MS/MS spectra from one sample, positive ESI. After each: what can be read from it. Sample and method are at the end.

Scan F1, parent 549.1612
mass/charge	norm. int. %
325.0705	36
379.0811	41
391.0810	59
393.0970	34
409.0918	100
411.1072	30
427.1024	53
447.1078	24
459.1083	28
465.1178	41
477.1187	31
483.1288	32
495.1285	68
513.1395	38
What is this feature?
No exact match. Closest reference: Isoschaftoside, O=c1cc(-c2ccc(O)cc2)oc2c(C3OC(CO)C(O)C(O)C3O)c(O)c(C3OCC(O)C(O)C3O)c(O)c12 ([M+H]+ 565.1552), shifted by -15.9949 (-O). Formula C26H28O13, [M+H]+. Treat the relationship as a lead only. tR 280 s.
Peak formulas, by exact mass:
  513.1395 C26H25O11+
  495.1285 C26H23O10+
  483.1288 C25H23O10+
  477.1187 C26H21O9+
  465.1178 C25H21O9+
  459.1083 C26H19O8+
  447.1078 C25H19O8+
  427.1024 C22H19O9+
  411.1072 C22H19O8+
  325.0705 C18H13O6+

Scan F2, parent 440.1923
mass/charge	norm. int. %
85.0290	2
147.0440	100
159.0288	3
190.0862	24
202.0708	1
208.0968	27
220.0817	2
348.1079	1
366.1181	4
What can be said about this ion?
The ion is C21H30NO9+. Estimated probability 0.99. tR 287 s.
Peak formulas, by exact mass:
  366.1181 C17H20NO8+
  208.0968 C11H14NO3+
  190.0862 C11H12NO2+
  147.0440 C9H7O2+

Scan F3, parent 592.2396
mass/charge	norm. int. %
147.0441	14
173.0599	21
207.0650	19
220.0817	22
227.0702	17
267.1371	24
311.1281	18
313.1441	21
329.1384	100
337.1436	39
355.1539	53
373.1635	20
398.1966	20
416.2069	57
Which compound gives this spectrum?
The ion is C29H38NO12+. Estimated probability 0.95. tR 295 s.
Peak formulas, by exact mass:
  416.2069 C23H30NO6+
  398.1966 C23H28NO5+
  373.1635 C21H25O6+
  355.1539 C21H23O5+
  337.1436 C21H21O4+
  329.1384 C19H21O5+
  313.1441 C19H21O4+
  311.1281 C19H19O4+
  227.0702 C14H11O3+
  220.0817 C8H14NO6+
  207.0650 C11H11O4+
  173.0599 C11H9O2+
  147.0441 C9H7O2+

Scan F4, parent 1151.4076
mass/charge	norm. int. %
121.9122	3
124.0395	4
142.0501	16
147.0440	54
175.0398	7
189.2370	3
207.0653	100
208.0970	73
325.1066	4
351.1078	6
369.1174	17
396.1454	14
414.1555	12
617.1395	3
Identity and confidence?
The ion is C56H67N2O24+. This ion alone may not settle the call. Estimated probability 0.93. tR 294 s.
Peak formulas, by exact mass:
  414.1555 C22H24NO7+
  396.1454 C22H22NO6+
  369.1174 C17H21O9+
  351.1078 C17H19O8+
  325.1066 C19H17O5+
  208.0970 C11H14NO3+
  207.0653 C11H11O4+
  175.0398 C10H7O3+
  147.0440 C9H7O2+
  142.0501 C6H8NO3+
  124.0395 C6H6NO2+

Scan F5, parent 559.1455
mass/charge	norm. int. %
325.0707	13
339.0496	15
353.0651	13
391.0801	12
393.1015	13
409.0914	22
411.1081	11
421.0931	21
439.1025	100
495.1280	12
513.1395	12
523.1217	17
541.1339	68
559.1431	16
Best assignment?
Tentative composition C27H27O13+. Estimated probability 0.81. tR 297 s.
Peak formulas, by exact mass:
  559.1431 precursor
  541.1339 C27H25O12+
  513.1395 C26H25O11+
  495.1280 C26H23O10+
  439.1025 C23H19O9+
  421.0931 C23H17O8+
  411.1081 C22H19O8+
  409.0914 C22H17O8+
  391.0801 C22H15O7+
  353.0651 C19H13O7+
  339.0496 C18H11O7+
  325.0707 C18H13O6+

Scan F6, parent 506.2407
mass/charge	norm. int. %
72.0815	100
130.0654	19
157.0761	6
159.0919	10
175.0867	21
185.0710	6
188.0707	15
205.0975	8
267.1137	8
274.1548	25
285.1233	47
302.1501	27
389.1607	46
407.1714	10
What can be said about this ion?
C27H32N5O5+; most likely C27H31N5O5 as [M+H]+. No structure assigned. Estimated probability 0.95. tR 286 s.
Peak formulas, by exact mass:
  407.1714 C22H23N4O4+
  389.1607 C22H21N4O3+
  302.1501 C16H20N3O3+
  285.1233 C16H17N2O3+
  274.1548 C15H20N3O2+
  267.1137 C16H15N2O2+
  205.0975 C11H13N2O2+
  188.0707 C11H10NO2+
  185.0710 C11H9N2O+
  175.0867 C10H11N2O+
  159.0919 C10H11N2+
  157.0761 C10H9N2+
  130.0654 C9H8N+
  72.0815 C4H10N+

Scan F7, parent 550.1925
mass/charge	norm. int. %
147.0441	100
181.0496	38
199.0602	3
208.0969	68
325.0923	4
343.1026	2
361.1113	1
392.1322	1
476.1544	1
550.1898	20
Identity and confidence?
The ion is C26H32NO12+. Likely class: Tannins. Estimated probability 0.99. tR 273 s.
Peak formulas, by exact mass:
  550.1898 precursor
  208.0969 C11H14NO3+
  181.0496 C9H9O4+
  147.0441 C9H7O2+

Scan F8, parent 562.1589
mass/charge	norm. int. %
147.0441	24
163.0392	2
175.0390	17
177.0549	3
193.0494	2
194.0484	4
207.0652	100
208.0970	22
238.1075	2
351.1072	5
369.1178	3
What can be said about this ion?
The ion is C23H32NO13S+. Estimated probability 0.96. tR 276 s.
Peak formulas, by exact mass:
  351.1072 C17H19O8+
  208.0970 C11H14NO3+
  207.0652 C11H11O4+
  175.0390 C10H7O3+
  147.0441 C9H7O2+

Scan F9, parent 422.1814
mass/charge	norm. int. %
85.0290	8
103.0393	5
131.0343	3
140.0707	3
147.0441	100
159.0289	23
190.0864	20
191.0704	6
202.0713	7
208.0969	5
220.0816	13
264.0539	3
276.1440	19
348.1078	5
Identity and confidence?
The ion is C21H28NO8+. This ion alone may not settle the call. Estimated probability 0.96. tR 284 s.
Peak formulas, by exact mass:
  348.1078 C17H18NO7+
  276.1440 C12H22NO6+
  220.0816 C8H14NO6+
  208.0969 C11H14NO3+
  202.0713 C8H12NO5+
  191.0704 C11H11O3+
  190.0864 C11H12NO2+
  159.0289 C6H7O5+
  147.0441 C9H7O2+
  103.0393 C4H7O3+
  85.0290 C4H5O2+

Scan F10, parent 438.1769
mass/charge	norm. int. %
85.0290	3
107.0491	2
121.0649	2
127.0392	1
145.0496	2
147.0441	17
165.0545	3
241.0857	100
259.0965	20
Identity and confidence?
C21H28NO9+; most likely C21H24O9 as [M+NH4]+. No structure assigned. Likely class: Stilbenes. Estimated probability 0.99. tR 287 s.
Peak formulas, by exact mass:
  259.0965 C15H15O4+
  241.0857 C15H13O3+
  147.0441 C9H7O2+

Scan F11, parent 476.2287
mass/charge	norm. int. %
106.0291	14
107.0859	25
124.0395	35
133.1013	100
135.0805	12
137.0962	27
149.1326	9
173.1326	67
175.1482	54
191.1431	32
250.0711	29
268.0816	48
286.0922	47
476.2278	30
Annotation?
Tentative composition C25H34NO8+. Estimated probability 0.84. tR 281 s.
Peak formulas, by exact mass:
  476.2278 precursor
  286.0922 C12H16NO7+
  268.0816 C12H14NO6+
  250.0711 C12H12NO5+
  191.1431 C13H19O+
  175.1482 C13H19+
  173.1326 C13H17+
  149.1326 C11H17+
  137.0962 C9H13O+
  135.0805 C9H11O+
  133.1013 C10H13+
  124.0395 C6H6NO2+
  107.0859 C8H11+
  106.0291 C6H4NO+

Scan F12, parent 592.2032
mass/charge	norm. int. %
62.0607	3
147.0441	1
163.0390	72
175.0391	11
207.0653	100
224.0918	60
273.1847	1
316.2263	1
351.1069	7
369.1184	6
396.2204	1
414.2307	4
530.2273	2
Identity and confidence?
The ion is C28H34NO13+. Likely class: Organooxygen compounds. Estimated probability 1.00. tR 278 s.
Peak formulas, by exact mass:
  369.1184 C17H21O9+
  351.1069 C17H19O8+
  224.0918 C11H14NO4+
  207.0653 C11H11O4+
  175.0391 C10H7O3+
  163.0390 C9H7O3+

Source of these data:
Organism or sample type: Pachystachys lutea
Mass spectrometer: Orbitrap Fusion
Run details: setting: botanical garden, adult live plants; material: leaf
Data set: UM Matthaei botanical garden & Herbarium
Keywords: Plant peptides
MassIVE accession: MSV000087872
